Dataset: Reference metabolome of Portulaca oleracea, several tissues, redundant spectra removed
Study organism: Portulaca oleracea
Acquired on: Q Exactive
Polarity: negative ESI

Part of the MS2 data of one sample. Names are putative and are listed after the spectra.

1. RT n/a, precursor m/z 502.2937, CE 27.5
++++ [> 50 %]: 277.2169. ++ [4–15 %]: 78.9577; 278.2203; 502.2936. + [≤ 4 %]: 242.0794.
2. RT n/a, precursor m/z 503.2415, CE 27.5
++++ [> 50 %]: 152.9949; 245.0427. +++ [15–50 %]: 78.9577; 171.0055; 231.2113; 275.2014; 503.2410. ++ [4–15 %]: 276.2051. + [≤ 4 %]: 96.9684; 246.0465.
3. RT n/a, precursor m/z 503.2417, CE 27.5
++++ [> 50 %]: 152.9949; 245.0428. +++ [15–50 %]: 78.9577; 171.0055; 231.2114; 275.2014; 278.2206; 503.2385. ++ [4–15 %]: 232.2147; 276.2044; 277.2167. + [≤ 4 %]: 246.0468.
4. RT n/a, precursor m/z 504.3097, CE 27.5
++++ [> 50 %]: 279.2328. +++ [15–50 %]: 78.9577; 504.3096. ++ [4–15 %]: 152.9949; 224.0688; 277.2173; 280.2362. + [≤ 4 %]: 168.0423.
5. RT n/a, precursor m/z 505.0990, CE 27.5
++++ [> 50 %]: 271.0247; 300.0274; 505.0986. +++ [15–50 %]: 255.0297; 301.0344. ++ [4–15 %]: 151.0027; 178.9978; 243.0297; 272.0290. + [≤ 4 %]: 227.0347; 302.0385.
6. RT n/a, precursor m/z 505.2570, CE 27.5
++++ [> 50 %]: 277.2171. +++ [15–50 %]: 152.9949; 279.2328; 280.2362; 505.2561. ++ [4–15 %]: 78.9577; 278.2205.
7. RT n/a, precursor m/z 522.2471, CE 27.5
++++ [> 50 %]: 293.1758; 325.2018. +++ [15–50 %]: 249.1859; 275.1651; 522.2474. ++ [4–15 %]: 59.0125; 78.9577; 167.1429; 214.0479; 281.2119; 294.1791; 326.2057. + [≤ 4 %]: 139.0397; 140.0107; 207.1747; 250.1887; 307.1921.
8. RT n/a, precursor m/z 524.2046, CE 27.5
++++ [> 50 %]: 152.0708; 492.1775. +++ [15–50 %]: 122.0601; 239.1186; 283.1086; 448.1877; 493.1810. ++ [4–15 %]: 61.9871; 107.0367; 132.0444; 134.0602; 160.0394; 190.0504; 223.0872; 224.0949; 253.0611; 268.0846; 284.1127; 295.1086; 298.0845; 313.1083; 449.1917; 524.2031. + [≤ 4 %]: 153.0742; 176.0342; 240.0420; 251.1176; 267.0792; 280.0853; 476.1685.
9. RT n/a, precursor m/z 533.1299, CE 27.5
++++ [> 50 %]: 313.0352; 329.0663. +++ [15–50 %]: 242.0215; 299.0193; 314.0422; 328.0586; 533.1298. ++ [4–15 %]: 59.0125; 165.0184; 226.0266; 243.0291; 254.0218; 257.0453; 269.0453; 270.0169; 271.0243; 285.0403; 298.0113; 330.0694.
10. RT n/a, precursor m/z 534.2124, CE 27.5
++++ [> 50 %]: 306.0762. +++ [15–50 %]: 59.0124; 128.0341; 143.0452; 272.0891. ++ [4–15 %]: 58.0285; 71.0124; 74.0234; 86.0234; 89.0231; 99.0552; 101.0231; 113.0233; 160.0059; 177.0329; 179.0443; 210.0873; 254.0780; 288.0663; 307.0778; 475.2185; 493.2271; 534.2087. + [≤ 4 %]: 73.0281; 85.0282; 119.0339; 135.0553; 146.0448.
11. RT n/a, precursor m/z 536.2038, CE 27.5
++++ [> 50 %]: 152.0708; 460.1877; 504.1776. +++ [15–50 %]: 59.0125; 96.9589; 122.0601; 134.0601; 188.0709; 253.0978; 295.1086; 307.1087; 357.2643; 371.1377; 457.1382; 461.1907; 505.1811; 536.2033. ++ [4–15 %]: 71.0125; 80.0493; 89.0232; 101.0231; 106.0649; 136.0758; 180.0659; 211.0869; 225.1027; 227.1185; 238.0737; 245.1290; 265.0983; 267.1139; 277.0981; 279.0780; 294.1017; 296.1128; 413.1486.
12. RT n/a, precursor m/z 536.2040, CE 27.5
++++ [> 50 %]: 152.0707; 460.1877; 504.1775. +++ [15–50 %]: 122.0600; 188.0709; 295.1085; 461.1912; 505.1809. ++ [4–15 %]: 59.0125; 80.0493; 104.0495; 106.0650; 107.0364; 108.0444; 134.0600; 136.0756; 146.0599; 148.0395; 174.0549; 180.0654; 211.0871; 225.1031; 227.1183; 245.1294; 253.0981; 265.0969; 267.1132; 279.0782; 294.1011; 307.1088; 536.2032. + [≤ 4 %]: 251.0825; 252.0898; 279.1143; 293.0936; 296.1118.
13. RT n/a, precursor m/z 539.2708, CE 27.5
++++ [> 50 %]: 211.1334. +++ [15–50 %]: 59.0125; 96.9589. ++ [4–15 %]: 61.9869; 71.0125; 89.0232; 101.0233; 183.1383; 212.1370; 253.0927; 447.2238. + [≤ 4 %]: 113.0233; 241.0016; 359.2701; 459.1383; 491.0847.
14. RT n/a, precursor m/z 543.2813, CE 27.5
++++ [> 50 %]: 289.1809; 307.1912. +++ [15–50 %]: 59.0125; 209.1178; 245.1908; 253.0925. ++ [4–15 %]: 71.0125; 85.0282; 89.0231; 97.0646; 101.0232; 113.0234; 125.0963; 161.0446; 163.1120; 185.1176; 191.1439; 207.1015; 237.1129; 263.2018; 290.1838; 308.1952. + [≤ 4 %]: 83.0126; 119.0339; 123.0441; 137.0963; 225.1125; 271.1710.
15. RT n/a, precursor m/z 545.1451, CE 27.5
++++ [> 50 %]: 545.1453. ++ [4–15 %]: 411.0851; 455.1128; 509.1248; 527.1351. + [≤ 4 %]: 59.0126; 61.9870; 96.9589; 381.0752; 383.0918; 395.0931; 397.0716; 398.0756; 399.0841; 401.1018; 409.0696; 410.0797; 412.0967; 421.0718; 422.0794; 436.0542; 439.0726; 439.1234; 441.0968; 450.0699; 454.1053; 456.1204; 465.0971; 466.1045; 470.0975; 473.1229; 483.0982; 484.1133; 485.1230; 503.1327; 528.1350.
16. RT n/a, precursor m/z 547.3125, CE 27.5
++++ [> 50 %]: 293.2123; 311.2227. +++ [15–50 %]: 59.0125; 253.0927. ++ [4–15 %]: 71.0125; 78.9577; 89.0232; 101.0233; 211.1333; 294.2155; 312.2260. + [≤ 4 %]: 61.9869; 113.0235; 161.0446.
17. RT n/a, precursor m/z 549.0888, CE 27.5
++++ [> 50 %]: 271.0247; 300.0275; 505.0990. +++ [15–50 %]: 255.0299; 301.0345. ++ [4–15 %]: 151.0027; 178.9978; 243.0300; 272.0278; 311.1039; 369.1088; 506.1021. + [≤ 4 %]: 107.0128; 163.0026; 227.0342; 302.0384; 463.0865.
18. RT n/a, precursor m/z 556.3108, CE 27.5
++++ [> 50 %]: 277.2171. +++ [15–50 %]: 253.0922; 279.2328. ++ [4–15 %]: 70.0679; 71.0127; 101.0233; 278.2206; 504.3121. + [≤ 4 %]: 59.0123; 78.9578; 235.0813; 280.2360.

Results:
1 (502.2937): C25H45NO7P-; most likely C25H46NO7P as [M-H]-. No structure assigned.
Fragment ions: 277.2169 = C18H29O2- | 502.2936 = C25H45NO7P- precursor
Structure candidates for C25H46NO7P [M-H]-, most likely first: CCC=CCC=CCC=CCCCCCCCC(=O)OCC(O)COP(=O)(O)OCCN(C)C: 43% | not listed: 57%
2 (503.2415): [M-H]- of LPG 18:4, C24H41O9P (rule-based lipid annotation).
Fragment ions: 231.2113 = C17H27- | 245.0427 = C6H14O8P- | 275.2014 = C18H27O2- | 503.2410 = C24H40O9P- precursor
3 (503.2417): [M-H]- of LPG 18:4, C24H41O9P (rule-based lipid annotation). The chain is known only by its carbons and double bonds.
Fragment ions: 231.2114 = C17H27- | 245.0428 = C6H14O8P- | 275.2014 = C18H27O2- | 277.2167 = C18H29O2- | 503.2385 = C24H40O9P- precursor
4 (504.3097): C25H47NO7P-; most likely C25H48NO7P as [M-H]-. No structure assigned. Likely class: Glycerophospholipids.
Fragment ions: 224.0688 = C7H15NO5P- | 277.2173 = C18H29O2- | 279.2328 = C18H31O2- | 504.3096 = C25H47NO7P- precursor
Structure candidates for C25H48NO7P [M-H]-, most likely first: CCCCCC=CCC=CCCCCCCCC(=O)OCC(O)COP(=O)(O)OCCN(C)C (in silico): 13% | CCCCCC=CCC=CCCCCCCCC(=O)OC(CO)COP(=O)(O)OCCN(C)C: 13% | not listed: 74%
5 (505.0990): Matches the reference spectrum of Quercetin-3-O-glucosyl-6''-acetate. Formula C23H22O13, ion [M-H]-, structure CC(=O)OCC1OC(Oc2c(-c3ccc(O)c(O)c3)oc3cc(O)cc(O)c3c2=O)C(O)C(O)C1O. Isomers are not excluded.
Fragment ions: 227.0347 = C13H7O4- | 243.0297 = C13H7O5- | 300.0274 = C15H8O7-• | 505.0986 = C23H21O13- precursor
6 (505.2570): lysophosphatidylglycerol; LPG 18:3; C24H43O9P; [M-H]-.
Fragment ions: 277.2171 = C18H29O2- | 279.2328 = C18H31O2- | 505.2561 = C24H42O9P- precursor
7 (522.2471): C23H41NO10P-; most likely C23H42NO10P as [M-H]-. No structure assigned. Likely class: Glycerophospholipids.
Fragment ions: 249.1859 = C16H25O2- | 275.1651 = C17H23O3- | 281.2119 = C17H29O3- | 293.1758 = C17H25O4- | 325.2018 = C18H29O5- | 522.2474 = C23H41NO10P- precursor
8 (524.2046): C27H30N3O8-; most likely C27H31N3O8 as [M-H]-. No structure assigned.
Fragment ions: 190.0504 = C10H8NO3- | 223.0872 = C14H11N2O- | 239.1186 = C15H15N2O- | 283.1086 = C16H15N2O3- | 295.1086 = C17H15N2O3- | 298.0845 = C15H12N3O4- | 313.1083 = C18H17O5- | 448.1877 = C25H26N3O5- | 492.1775 = C26H26N3O7- | 524.2031 = C27H30N3O8- precursor
9 (533.1299): C25H25O13-; most likely C25H26O13 as [M-H]-. No structure assigned. Likely class: Flavonoids.
Fragment ions: 257.0453 = C14H9O5- | 269.0453 = C15H9O5- | 285.0403 = C15H9O6- | 313.0352 = C16H9O7- | 328.0586 = C17H12O7-• | 329.0663 = C17H13O7- | 533.1298 = C25H25O13- precursor
10 (534.2124): C22H36N3O10S-; most likely C22H37N3O10S as [M-H]-. No structure assigned. Likely class: Carboxylic acids and derivatives.
Fragment ions: 254.0780 = C10H12N3O5- | 272.0891 = C10H14N3O6- | 306.0762 = C10H16N3O6S- | 534.2087 = C22H36N3O10S- precursor
11 (536.2038): C28H30N3O8-; most likely C28H31N3O8 as [M-H]-. No structure assigned.
Fragment ions: 180.0659 = C9H10NO3- | 225.1027 = C14H13N2O- | 227.1185 = C14H15N2O- | 245.1290 = C14H17N2O2- | 253.0978 = C15H13N2O2- | 265.0983 = C16H13N2O2- | 267.1139 = C16H15N2O2- | 277.0981 = C17H13N2O2- | 279.0780 = C16H11N2O3- | 295.1086 = C17H15N2O3- | 307.1087 = C18H15N2O3- | 371.1377 = C20H21NO6-• | 413.1486 = C22H23NO7-• | 460.1877 = C26H26N3O5- | 504.1776 = C27H26N3O7- | 536.2033 = C28H30N3O8- precursor
12 (536.2040): C28H30N3O8-; most likely C28H31N3O8 as [M-H]-. No structure assigned.
Fragment ions: 211.0871 = C13H11N2O- | 225.1031 = C14H13N2O- | 227.1183 = C14H15N2O- | 245.1294 = C14H17N2O2- | 253.0981 = C15H13N2O2- | 279.0782 = C16H11N2O3- | 295.1085 = C17H15N2O3- | 307.1088 = C18H15N2O3- | 460.1877 = C26H26N3O5- | 504.1775 = C27H26N3O7- | 536.2032 = C28H30N3O8- precursor
13 (539.2708): The ion is C24H43O13-.
Fragment ions: 183.1383 = C11H19O2- | 211.1334 = C12H19O3- | 253.0927 = C9H17O8- | 447.2238 = C21H35O10-
14 (543.2813): The ion is C27H43O11-.
Fragment ions: 185.1176 = C10H17O3- | 191.1439 = C13H19O- | 209.1178 = C12H17O3- | 237.1129 = C13H17O4- | 245.1908 = C17H25O- | 253.0925 = C9H17O8- | 263.2018 = C17H27O2- | 289.1809 = C18H25O3- | 307.1912 = C18H27O4-
15 (545.1451): The ion is C30H25O10-.
Fragment ions: 383.0918 = C24H15O5- | 395.0931 = C25H15O5- | 397.0716 = C24H13O6- | 410.0797 = C25H14O6-• | 422.0794 = C26H14O6-• | 454.1053 = C27H18O7-• | 455.1128 = C27H19O7- | 509.1248 = C30H21O8- | 527.1351 = C30H23O9- | 545.1453 = C30H25O10- precursor
16 (547.3125): The ion is C27H47O11-.
Fragment ions: 211.1333 = C12H19O3- | 253.0927 = C9H17O8- | 293.2123 = C18H29O3- | 311.2227 = C18H31O4-
17 (549.0888): C24H21O15-; most likely C24H22O15 as [M-H]-. No structure assigned. Likely class: Flavonoids.
Fragment ions: 243.0300 = C13H7O5- | 300.0275 = C15H8O7-• | 505.0990 = C23H21O13-
Structure candidates for C24H22O15 [M-H]-, most likely first: Quercetin 3-O-malonylglucoside, O=C(O)CC(=O)OCC1OC(Oc2c(-c3ccc(O)c(O)c3)oc3cc(O)cc(O)c3c2=O)C(O)C(O)C1O: 30% | O=C(O)CC(=O)OC1C(Oc2c(-c3ccc(O)c(O)c3)oc3cc(O)cc(O)c3c2=O)OC(CO)C(O)C1O: 8% | O=C(O)CC(=O)OC1C(O)C(CO)OC(Oc2c(-c3ccc(O)c(O)c3)oc3cc(O)cc(O)c3c2=O)C1O: 6% | not listed: 56%
18 (556.3108): Ion C30H40F2N5O3-; neutral C30H41F2N5O3, RDBE 12; structure open.
Fragment ions: 253.0922 = C13H13F2NO2-• | 277.2171 = C18H29O2- | 279.2328 = C18H31O2-
